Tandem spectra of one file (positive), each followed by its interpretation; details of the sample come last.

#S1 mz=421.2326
57.0703 1
70.0911 1
95.0858 1 C7H11+
109.1010 1
141.0885 1
146.9818 31 C2H5NaO4P+
171.1383 1 C10H19O2+
203.0440 6 C6H13NaO4P+
221.0554 9 C6H15NaO5P+
321.1437 27 C12H27NaO6P+
325.1526 1
357.1736 1
361.2361 1
421.2323 100 C18H39NaO7P+ precursor
Annotation: Ion C18H39NaO7P+, likely [M+Na]+ of C18H39O7P; structure open. Likely class: Organic phosphoric acids and derivatives. RT = 154 s.
Possible structures for C18H39O7P [M+Na]+ (probability): Tri(butoxyethyl)phosphate, CCCCOCCOP(=O)(OCCOCCCC)OCCOCCCC (17%); not listed (83%)

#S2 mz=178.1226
58.0656 16 C3H8N+
59.0732 2
86.0631 2
88.0215 5
91.0543 9 C7H7+ (C4H9NO lost)
119.0493 48 C8H7O+ (C3H9N lost)
125.8842 2
131.9743 9
146.9613 3
147.9629 3
150.0151 3
155.9753 10
178.1228 100 C11H16NO+ precursor
Annotation: The ion is C11H16NO+. RT = 107 s.
Possible structures for C11H16NO [M]+ (probability): trimethyl(phenacyl)azanium, C[N+](C)(C)CC(=O)c1ccccc1 (23%); (3-formylphenyl)methyl-trimethylazanium, C[N+](C)(C)Cc1cccc(C=O)c1 (18%); (2-formylphenyl)methyl-trimethylazanium, C[N+](C)(C)Cc1ccccc1C=O (17%); (4-formylphenyl)methyl-trimethylazanium, C[N+](C)(C)Cc1ccc(C=O)cc1 (4%); not listed (38%)

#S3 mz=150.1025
68.0499 3 C4H6N+ (C4H6N2 lost)
82.0652 1 C5H8N+ (C3H4N2 lost)
87.0041 4
91.0544 5 C7H7+ (CH5N3 lost)
107.0601 1 C6H7N2+ (C2H5N lost)
108.0807 1 C7H10N+ (CH2N2 lost)
109.0762 23 C6H9N2+ (C2H3N lost)
110.0602 6
110.0841 19
113.9637 1
123.0917 5 C7H11N2+ (HCN lost)
133.0761 15 C8H9N2+ (NH3 lost)
134.0711 5 C7H8N3+ (CH4 lost)
150.1027 100 C8H12N3+ precursor
Annotation: The ion is C8H12N3+. RT = 344 s

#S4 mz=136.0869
54.9482 3
80.0766 4
91.0544 25
95.0603 7 C5H7N2+ (C2H3N lost)
96.0684 7
103.0518 4
106.8586 4
109.0761 27 C6H9N2+ (HCN lost)
119.0605 7 C7H7N2+ (NH3 lost)
136.0868 100 C7H10N3+ precursor
Annotation: The ion is C7H10N3+. RT = 240 s

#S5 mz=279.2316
57.0704 59 C4H9+
69.0702 22 C5H9+
81.0702 60 C6H9+
85.0650 22 C5H9O+
93.0700 22 C7H9+
95.0492 100 C6H7O+
95.0857 57 C7H11+
107.0856 26 C8H11+
109.1013 40 C8H13+
121.1013 33 C9H13+
135.1166 24 C10H15+
149.0236 62
221.1899 28 C15H25O+ (C3H6O lost)
279.2317 92 C18H31O2+ precursor
Annotation: The ion is C18H31O2+. RT = 147 s

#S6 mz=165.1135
59.0608 9 C2H7N2+
83.0606 22 C4H7N2+ (C4H6N2 lost)
84.0637 2
107.0603 6 C6H7N2+ (C2H6N2 lost)
123.0792 2
123.0919 2
124.0870 100 C6H10N3+ (C2H3N lost)
125.0711 11
125.0822 69 C5H9N4+ (C3H4 lost)
125.1072 2
148.0869 19 C8H10N3+ (NH3 lost)
149.0709 8
149.0825 9 C7H9N4+ (CH4 lost)
165.1137 19 C8H13N4+ precursor
Annotation: The ion is C8H13N4+. RT = 190 s

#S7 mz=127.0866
58.0656 8 C3H8N+ (C3H3NO lost)
59.0609 68 C2H7N2+ (C4H4O lost)
68.0500 23 C4H6N+ (C2H5NO lost)
69.0337 14 C4H5O+ (C2H6N2 lost)
70.0655 13 C4H8N+ (C2H3NO lost)
70.1041 6
84.0810 7 C5H10N+ (HNCO lost)
85.0762 98 C4H9N2+ (C2H2O lost)
86.0599 8 C4H8NO+ (C2H3N lost)
86.0965 6
99.0922 7 C5H11N2+ (CO lost)
109.0761 7 C6H9N2+ (H2O lost)
111.0919 70
127.0867 100 C6H11N2O+ precursor
Annotation: The ion is C6H11N2O+. RT = 251 s

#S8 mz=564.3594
70.0656 2
72.0812 2
73.0287 1
73.0651 2
86.0965 5
87.0442 13 C4H7O2+
89.0598 100 C4H9O2+
120.0807 2
131.0700 2
133.0860 57 C6H13O3+
177.1119 14 C8H17O4+
270.1790 1
447.3495 2
547.3379 2
Annotation: The ion is C24H54NO13+. RT = 120 s

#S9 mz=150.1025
67.0296 13 C3H3N2+ (C5H9N lost)
68.0499 4 C4H6N+ (C4H6N2 lost)
83.0604 2 C4H7N2+ (C4H5N lost)
91.0543 11 C7H7+ (CH5N3 lost)
91.9973 2
107.0602 2 C6H7N2+ (C2H5N lost)
109.0763 21 C6H9N2+ (C2H3N lost)
110.0601 5
110.0717 4 C5H8N3+ (C3H4 lost)
110.0842 16
123.0922 3 C7H11N2+ (HCN lost)
133.0762 19 C8H9N2+ (NH3 lost)
144.9045 2
150.1027 100 C8H12N3+ precursor
Annotation: The ion is C8H12N3+. RT = 272 s

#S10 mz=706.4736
57.0703 9 C4H9+
71.0859 21 C5H11+
73.0287 100 C3H5O2+
85.1014 15 C6H13+
87.0442 9 C4H7O2+
89.0598 26 C4H9O2+
121.0649 10 C8H9O+
133.0860 16 C6H13O3+
147.0807 5 C10H11O+
149.0963 5 C10H13O+
165.0918 7 C10H13O2+
205.1075 6 C9H17O5+
247.2061 11 C17H27O+
291.2319 16 C19H31O2+
Annotation: Ion C36H68NO12+, likely [M+NH4]+ of C36H64O12; structure open. RT = 159 s.
Possible structures for C36H64O12 [M+NH4]+ (probability): CCCCCCCCCc1ccc(OCCOCCOCCOCCOCCOCCOCCOCCOCCOCCOC=O)cc1 (in silico) (15%); CCCCCCCCCc1ccc(OCCOCCOCCOCCOCCOCCOCCOCCOCCOCC(=O)OC)cc1 (8%); CCCCCCCCCc1ccc(OCCOCCOCCOCCOCCOCCOCCOCCOCCOCCC(=O)O)cc1 (7%); not listed (70%)

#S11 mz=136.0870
83.9302 5
91.0541 21
95.0602 7 C5H7N2+ (C2H3N lost)
109.0759 42 C6H9N2+ (HCN lost)
119.0608 9 C7H7N2+ (NH3 lost)
136.0868 100 C7H10N3+ precursor
Annotation: The ion is C7H10N3+. RT = 210 s

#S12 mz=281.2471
57.0704 49 C4H9+
67.0547 38 C5H7+
69.0703 27 C5H9+
71.0495 30 C4H7O+
71.0859 35 C5H11+
81.0702 81 C6H9+
83.0857 39 C6H11+
85.0286 35 C4H5O2+
95.0856 100 C7H11+
99.0442 63 C5H7O2+
107.0857 30 C8H11+
109.1013 62 C8H13+
121.1012 34 C9H13+
281.2476 47 C18H33O2+ precursor
Annotation: The ion is C18H33O2+. RT = 138 s.
Possible structures for C18H32O2 [M+H]+ (probability): octadec-9-ene-2,5-dione, CCCCCCCCC=CCCCC(=O)CCC(C)=O (6%); not listed (94%)

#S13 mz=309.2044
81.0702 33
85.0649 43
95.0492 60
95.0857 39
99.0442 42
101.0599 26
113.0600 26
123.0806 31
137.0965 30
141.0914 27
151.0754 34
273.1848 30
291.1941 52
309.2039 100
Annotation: Unassigned. RT = 132 s

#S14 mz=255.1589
57.0704 9 C4H9+
95.0856 6 C7H11+
109.1013 18 C8H13+
125.0962 5 C8H13O+
135.0806 4
137.0963 7 C9H13O+
139.0755 12 C8H11O2+
149.1327 12 C11H17+
151.1483 12 C11H19+
167.1432 9 C11H19O+ (C3H4O3 lost)
191.1433 4 C13H19O+ (CH2O2 + H2O lost)
195.1382 100 C12H19O2+ (C2H4O2 lost)
196.1415 6
255.1592 10 C14H23O4+ precursor
Annotation: The ion is C14H23O4+. RT = 138 s

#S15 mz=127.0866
58.0657 13 C3H8N+ (C3H3NO lost)
59.0608 66 C2H7N2+ (C4H4O lost)
60.0449 2
68.0500 11 C4H6N+ (C2H5NO lost)
69.0339 21 C4H5O+ (C2H6N2 lost)
82.0654 2
85.0397 8 C3H5N2O+ (C3H6 lost)
85.0762 64 C4H9N2+ (C2H2O lost)
86.0602 13 C4H8NO+ (C2H3N lost)
86.0965 3
99.0917 9 C5H11N2+ (CO lost)
109.0760 10 C6H9N2+ (H2O lost)
110.0600 3 C6H8NO+ (NH3 lost)
127.0866 100 C6H11N2O+ precursor
Annotation: The ion is C6H11N2O+. RT = 183 s

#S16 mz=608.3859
70.0656 4
72.0811 3
73.0287 3
84.0814 3
86.0966 4
87.0443 16 C4H7O2+
89.0598 100 C4H9O2+ from *CCOCCO
107.0707 3
120.0810 3
133.0861 64 C6H13O3+ from *CCOCCOCCO
177.1126 18 C8H17O4+ from *CCOCCOCCOCCO
207.8987 2
328.3454 2
548.2086 3
Annotation: Best structure, with high confidence: HO-PEG13-OH, OCCOCCOCCOCCOCCOCCOCCOCCOCCOCCOCCOCCOCCO (C26H54O14, [M+NH4]+). RT = 121 s.
Possible structures for C26H54O14 [M+NH4]+ (probability): HO-PEG13-OH, OCCOCCOCCOCCOCCOCCOCCOCCOCCOCCOCCOCCOCCO (95%); not listed (5%)

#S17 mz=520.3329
70.0654 1
86.0964 2
87.0442 13 C4H7O2+
89.0598 100 C4H9O2+ from *CCOCCO
90.0632 2
107.0703 2
129.1024 1
131.0705 2 C6H11O3+
133.0861 60 C6H13O3+ from *CCOCCOCCO
175.0970 2 C8H15O4+
177.1123 18 C8H17O4+ from *CCOCCOCCOCCO
221.1383 4 C10H21O5+ from *CCOCCOCCOCCOCCO
276.2818 1
503.3059 7 C22H47O12+ (NH3 lost)
Annotation: [M+NH4]+ of undecaethylene glycol (C22H46O12); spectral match. OCCOCCOCCOCCOCCOCCOCCOCCOCCOCCOCCO. RT = 119 s

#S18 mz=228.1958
55.0548 20 C4H7+
67.0547 31 C5H7+
69.0703 29 C5H9+
81.0702 51 C6H9+
83.0858 45 C6H11+
95.0857 100 C7H11+
97.1014 30 C7H13+
109.1013 71 C8H13+
119.9754 38
133.1014 23 C10H13+ (C3H13NO2 lost)
163.9652 58
175.1484 78 C13H19+ (2 H2O + NH3 lost)
193.1589 39 C13H21O+ (H2O + NH3 lost)
212.0657 74
Annotation: The ion is C13H26NO2+. RT = 139 s

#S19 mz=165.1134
83.0606 42 C4H7N2+ (C4H6N2 lost)
107.0606 15 C6H7N2+ (C2H6N2 lost)
109.1013 11
119.0857 9
122.0710 12 C6H8N3+ (C2H5N lost)
123.0798 10
124.0871 100 C6H10N3+ (C2H3N lost)
125.0716 10
125.0821 17 C5H9N4+ (C3H4 lost)
137.0598 15
137.0961 6
142.9673 10
148.0868 33 C8H10N3+ (NH3 lost)
165.1138 36 C8H13N4+ precursor
Annotation: The ion is C8H13N4+. RT = 149 s

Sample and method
Sample origin: Rattus norvegicus
Mass spectrometer: maXis
Study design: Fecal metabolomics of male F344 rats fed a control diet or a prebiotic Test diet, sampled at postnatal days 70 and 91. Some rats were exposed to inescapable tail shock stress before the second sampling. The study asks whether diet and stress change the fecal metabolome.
Material: feces
Method: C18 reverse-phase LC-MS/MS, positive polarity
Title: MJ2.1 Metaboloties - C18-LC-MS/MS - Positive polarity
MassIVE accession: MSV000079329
